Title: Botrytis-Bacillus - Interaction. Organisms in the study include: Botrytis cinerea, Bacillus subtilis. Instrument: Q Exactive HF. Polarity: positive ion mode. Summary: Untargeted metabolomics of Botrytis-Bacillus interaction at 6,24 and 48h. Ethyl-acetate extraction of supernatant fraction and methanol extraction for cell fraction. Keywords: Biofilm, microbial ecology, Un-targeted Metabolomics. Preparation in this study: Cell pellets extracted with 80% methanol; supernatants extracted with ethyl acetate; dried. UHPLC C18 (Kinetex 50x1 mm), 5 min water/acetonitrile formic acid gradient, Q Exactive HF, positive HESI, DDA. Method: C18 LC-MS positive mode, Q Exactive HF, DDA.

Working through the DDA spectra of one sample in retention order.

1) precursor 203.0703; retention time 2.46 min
91.0547 / 1511 [C7H7+]
105.0703 / 680 [C8H9+ (C4H2O3 lost)]
119.0858 / 1680 [C9H11+ (C3O3 lost)]
129.0703 / 1047 [C10H9+ (C2H2O3 lost)]
147.0803 / 2332 [C10H11O+ (C2O2 lost)]
157.0649 / 613 [C11H9O+ (CH2O2 lost)]
160.0516 / 627
161.0597 / 607 [C10H9O2+ (C2H2O lost)]
175.0754 / 10000 [C11H11O2+ (CO lost)]
203.0697 / 3911 [C12H11O3+ precursor]
Best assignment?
Ion formula C12H11O3+; adduct and structure open.

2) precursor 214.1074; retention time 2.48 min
55.0550 / 489 [C4H7+]
72.0813 / 1167 [C4H10N+]
86.0969 / 1100 [C5H12N+]
95.0498 / 570 [C6H7O+]
100.0396 / 511 [C4H6NO2+]
114.0554 / 4163 [C5H8NO2+]
130.0494 / 603 [C5H8NO3+ (C5H8O lost)]
141.0008 / 638
168.1019 / 10000 [C9H14NO2+ (CH2O2 lost)]
186.0905 / 1381
What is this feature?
Ion formula C10H16NO4+; adduct and structure open.

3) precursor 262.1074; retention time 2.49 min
61.0293 / 582 [C2H5O2+]
120.0812 / 1309 [C8H10N+]
172.0758 / 10000 [C11H10NO+ (C3H6O3 lost)]
184.0752 / 864 [C12H10NO+ (C2H6O3 lost)]
186.0920 / 532 [C12H12NO+ (C2H4O3 lost)]
198.0910 / 2091 [C13H12NO+ (CH2O2 + H2O lost)]
216.1014 / 3640 [C13H14NO2+ (CH2O2 lost)]
226.0856 / 1245
244.0966 / 2225 [C14H14NO3+ (H2O lost)]
262.1068 / 4424 [C14H16NO4+ precursor]
What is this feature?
Ion formula C14H16NO4+; adduct and structure open.

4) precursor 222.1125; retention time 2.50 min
82.0655 / 1680 [C5H8N+]
91.0576 / 2261
94.0655 / 2817 [C6H8N+]
120.0808 / 2112 [C8H10N+]
122.0603 / 10000 [C7H8NO+]
138.0550 / 1758 [C7H8NO2+ (C5H8O lost)]
148.1115 / 2839 [C10H14N+ (C2H2O3 lost)]
176.1069 / 4167 [C11H14NO+ (CH2O2 lost)]
204.1018 / 2465 [C12H14NO2+ (H2O lost)]
222.1118 / 2493 [C12H16NO3+ precursor]
What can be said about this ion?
C12H16NO3+; most likely C12H15NO3 as [M+H]+. No structure assigned.

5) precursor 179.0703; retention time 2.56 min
69.0341 / 1776 [C4H5O+]
105.0703 / 792 [C8H9+ (C2H2O3 lost)]
107.0493 / 539 [C7H7O+ (C3H4O2 lost)]
123.0442 / 10000 [C7H7O2+ (C3H4O lost)]
133.0645 / 756 [C9H9O+ (CH2O2 lost)]
134.0727 / 518
135.0804 / 1327 [C9H11O+ (CO2 lost)]
161.0596 / 803 [C10H9O2+ (H2O lost)]
179.0696 / 1726 [C10H11O3+ precursor]
Best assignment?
Ion formula C10H11O3+; adduct and structure open.

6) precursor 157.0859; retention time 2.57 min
53.9398 / 637
55.0185 / 834 [C3H3O+]
55.0549 / 6655 [C4H7+]
69.0705 / 7725 [C5H9+ (C3H4O3 lost)]
83.0860 / 10000 [C6H11+ (C2H2O3 lost)]
93.0703 / 1826 [C7H9+ (CH2O2 + H2O lost)]
97.0076 / 559
111.0806 / 1018 [C7H11O+ (CH2O2 lost)]
125.0025 / 1242
126.9556 / 573
Best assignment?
Ion formula C8H13O3+; adduct and structure open.

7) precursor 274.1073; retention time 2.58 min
174.0556 / 1404 [C10H8NO2+]
214.0855 / 1111
215.0698 / 545 [C13H11O3+ (C2H5NO lost)]
222.8374 / 1740
228.1015 / 1176 [C14H14NO2+ (CH2O2 lost)]
232.0952 / 556
238.0852 / 1302
256.0660 / 541
256.0965 / 10000 [C15H14NO3+ (H2O lost)]
274.1077 / 9067 [C15H16NO4+ precursor]
Which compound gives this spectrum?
Ion formula C15H16NO4+; adduct and structure open. This ion alone may not settle the call.

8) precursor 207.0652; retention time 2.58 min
105.0701 / 1705 [C8H9+]
123.0440 / 457 [C7H7O2+ (C4H4O2 lost)]
125.0232 / 756 [C6H5O3+ (C5H6O lost)]
133.0649 / 10000 [C9H9O+ (C2H2O3 lost)]
161.0594 / 2219 [C10H9O2+ (CH2O2 lost)]
177.0547 / 435 [C10H9O3+ (CH2O lost)]
179.0704 / 1583 [C10H11O3+ (CO lost)]
189.0549 / 1270 [C11H9O3+ (H2O lost)]
207.0645 / 5596 [C11H11O4+ precursor]
What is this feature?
Ion formula C11H11O4+; adduct and structure open.

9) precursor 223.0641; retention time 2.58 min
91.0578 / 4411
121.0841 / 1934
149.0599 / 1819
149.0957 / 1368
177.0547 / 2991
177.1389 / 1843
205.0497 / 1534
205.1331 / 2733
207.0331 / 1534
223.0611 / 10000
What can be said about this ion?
Not annotated.

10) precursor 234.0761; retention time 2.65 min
93.0701 / 386 [C7H9+]
121.0650 / 4458 [C8H9O+]
136.0759 / 413 [C8H10NO+ (C4H2O3 lost)]
150.0915 / 610 [C9H12NO+ (C3O3 lost)]
160.0759 / 586 [C10H10NO+ (C2H2O3 lost)]
188.0705 / 469 [C11H10NO2+ (CH2O2 lost)]
206.0813 / 2235 [C11H12NO3+ (CO lost)]
216.0657 / 486 [C12H10NO3+ (H2O lost)]
216.1020 / 873
234.0760 / 10000 [C12H12NO4+ precursor]
What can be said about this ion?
Ion formula C12H12NO4+; adduct and structure open.

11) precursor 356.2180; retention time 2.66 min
69.0709 / 423 [C5H9+]
74.0970 / 434 [C4H12N+]
84.0447 / 1548 [C4H6NO+]
86.0969 / 10000 [C5H12N+]
129.0659 / 1338 [C5H9N2O2+]
132.1019 / 3335 [C6H14NO2+]
197.1283 / 2620 [C10H17N2O2+]
338.1396 / 499
Best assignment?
Ion formula C17H30N3O5+; adduct and structure open.

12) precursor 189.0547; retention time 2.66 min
91.0547 / 815 [C7H7+ (C4H2O3 lost)]
121.0286 / 10000 [C7H5O2+ (C4H4O lost)]
133.0648 / 416 [C9H9O+ (C2O2 lost)]
161.0595 / 529 [C10H9O2+ (CO lost)]
168.0556 / 1409
189.0543 / 3135 [C11H9O3+ precursor]
Best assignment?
Ion formula C11H9O3+; adduct and structure open.
